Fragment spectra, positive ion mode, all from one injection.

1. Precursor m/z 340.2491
340.2481 [70.0] = precursor
323.1998 [3.6]
263.1268 [3.6]
119.0857 [4.1] = C9H11+
105.0705 [3.7]
95.0861 [9.2] = C7H11+
91.0547 [3.6]
88.1127 [3.8]
85.0291 [100.0] = C4H5O2+
81.0706 [10.4] = C6H9+
69.0706 [3.6]
67.0550 [4.9] = C5H7+
60.0816 [9.9] = C3H10N+
59.0612 [7.8]
Result: Composition C19H34NO4+; not identified further. Elutes at 0.9 min.

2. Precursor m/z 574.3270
574.3271 [36.6] = precursor
556.3163 [2.3]
542.3246 [2.9]
185.0772 [2.7]
184.0734 [100.0]
125.0001 [10.0]
104.1075 [53.8] = C5H14NO+
86.0971 [22.4] = C5H12N+
60.0816 [6.2] = C3H10N+
Result: Composition C26H54ClNO8P+; not identified further. Elutes at 1.0 min.
Ranked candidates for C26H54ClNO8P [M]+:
CCCCCCCCC(O)C(Cl)CCCCCCCC(=O)OC(CO)CO[P+]([O-])(O)OCC[N+](C)(C)C: 14%
other: 86%

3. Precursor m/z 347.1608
316.1370 [9.1]
315.1338 [85.5] = C17H19N2O4+ (CH4O lost)
284.1111 [10.7]
283.1077 [100.0] = C16H15N2O3+ (C2H8O2 lost)
255.1127 [71.0] = C15H15N2O2+ (C3H8O3 lost)
241.0970 [69.6] = C14H13N2O2+ (C4H10O3 lost)
240.0887 [10.8] = C11H14NO5+ (C7H9N lost)
229.0971 [10.7] = C13H13N2O2+ (C5H10O3 lost)
227.1176 [12.0] = C14H15N2O+ (C4H8O4 lost)
226.0728 [13.9] = C10H12NO5+ (C8H11N lost)
197.0573 [10.7] = C8H9N2O4+ (C10H14O lost)
120.0811 [40.9] = C8H10N+
97.0054 [9.1]
59.0612 [9.6] = C2H7N2+
Result: C18H23N2O5+; most likely C18H22N2O5 as [M+H]+. No structure assigned. Elutes at 0.8 min.

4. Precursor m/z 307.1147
307.1134 [40.3] = precursor
275.1025 [38.7]
215.0815 [34.2]
174.0761 [100.0] = C7H12NO4+ (C4H7NO4 lost)
160.0755 [13.7] = C10H10NO+ (CH9NO7 lost)
160.0607 [95.9] = C6H10NO4+ (C5H9NO4 lost)
146.0813 [32.9] = C6H12NO3+ (C5H7NO5 lost)
132.0657 [64.1] = C5H10NO3+ (C6H9NO5 lost)
128.0708 [12.6] = C6H10NO2+ (C5H9NO6 lost)
114.0553 [24.2] = C5H8NO2+ (C6H11NO6 lost)
102.0555 [18.4] = C4H8NO2+
88.0399 [16.5] = C3H6NO2+
86.0607 [26.5] = C4H8NO+
74.0608 [7.9] = C3H8NO+
Result: C11H19N2O8+; most likely C11H18N2O8 as [M+H]+. No structure assigned. Elutes at 0.8 min.
Ranked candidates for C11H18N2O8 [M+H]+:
CC(C(=O)O)N(CCN(CC(=O)O)CC(=O)O)CC(=O)O: 14%
COC(=O)CN(CCN(CC(=O)O)CC(=O)O)CC(=O)O (in silico): 4%
CC(CN(CC(=O)O)CC(=O)O)N(CC(=O)O)CC(=O)O: 3%
other: 79%

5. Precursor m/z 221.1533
221.1535 [18.1] = precursor
203.1434 [2.2]
175.1481 [3.9]
166.0943 [2.8]
165.0910 [49.9] = C10H13O2+ (C4H8 lost)
161.0960 [2.5]
151.0754 [9.5] = C9H11O2+ (C5H10 lost)
147.0805 [8.7] = C10H11O+ (C4H10O lost)
137.0962 [10.2] = C9H13O+ (C5H8O lost)
137.0599 [14.8] = C8H9O2+ (C6H12 lost)
119.0858 [9.9] = C9H11+ (C5H10O2 lost)
59.0500 [2.2]
58.0741 [4.8]
57.0707 [100.0] = C4H9+ (C10H12O2 lost)
Result: Composition C14H21O2+; not identified further. Elutes at 1.1 min.

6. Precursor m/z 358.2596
358.2600 [100.0] = precursor
155.1430 [21.9] = C10H19O+
137.1327 [28.2] = C10H17+
102.1283 [14.2] = C6H16N+
95.0861 [55.3] = C7H11+
93.0705 [5.1] = C7H9+
88.1127 [15.0] = C5H14N+
85.0291 [29.2] = C4H5O2+
81.0706 [50.2] = C6H9+
74.0972 [20.4] = C4H12N+
69.0706 [7.5] = C5H9+
67.0550 [12.1] = C5H7+
60.0816 [15.5] = C3H10N+
59.0612 [54.5]
Result: [M+H]+ of CAR 12:1;O, C19H35NO5 (rule-based lipid annotation). Elutes at 0.8 min.

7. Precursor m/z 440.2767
440.2778 [45.9] = precursor
422.2673 [7.0] = C20H41NO6P+ (H2O lost)
239.1494 [5.3]
184.0734 [100.0]
125.0000 [11.0] = C2H6O4P+
119.0859 [11.8] = C9H11+
104.1075 [78.5] = C5H14NO+
89.0602 [7.1] = C4H9O2+
88.1127 [13.0] = C5H14N+
86.0971 [26.9] = C5H12N+
85.0289 [10.2] = C4H5O2+
74.0971 [11.7] = C4H12N+
60.0816 [8.7] = C3H10N+
59.0612 [77.9]
Result: Lipid: LPC 12:0 (C20H42NO7P, [M+H]+). Elutes at 1.0 min.

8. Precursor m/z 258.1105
258.1103 [22.7] = precursor
184.0735 [8.7]
160.0840 [2.5]
159.0805 [5.9]
131.0858 [4.0]
125.0001 [12.8] = C2H6O4P+ (C6H15NO2 lost)
105.1107 [3.4]
104.1075 [100.0] = C5H14NO+ (C3H7O5P lost)
86.0971 [8.6] = C5H12N+ (C3H9O6P lost)
60.0816 [3.4] = C3H10N+ (C5H11O6P lost)
Result: C8H20NO6P, seen as [M+H]+. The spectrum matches Glycero-3-phosphocholine, C[N+](C)(C)CCOP(=O)([O-])OCC(O)CO (MSI level 2). Elutes at 0.8 min.

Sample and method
Species: Homo sapiens
Preparation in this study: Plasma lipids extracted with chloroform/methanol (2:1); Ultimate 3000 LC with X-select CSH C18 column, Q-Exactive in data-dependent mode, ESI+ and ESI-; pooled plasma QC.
Material: plasma
Extract: chloroform/methanol (2:1)
Data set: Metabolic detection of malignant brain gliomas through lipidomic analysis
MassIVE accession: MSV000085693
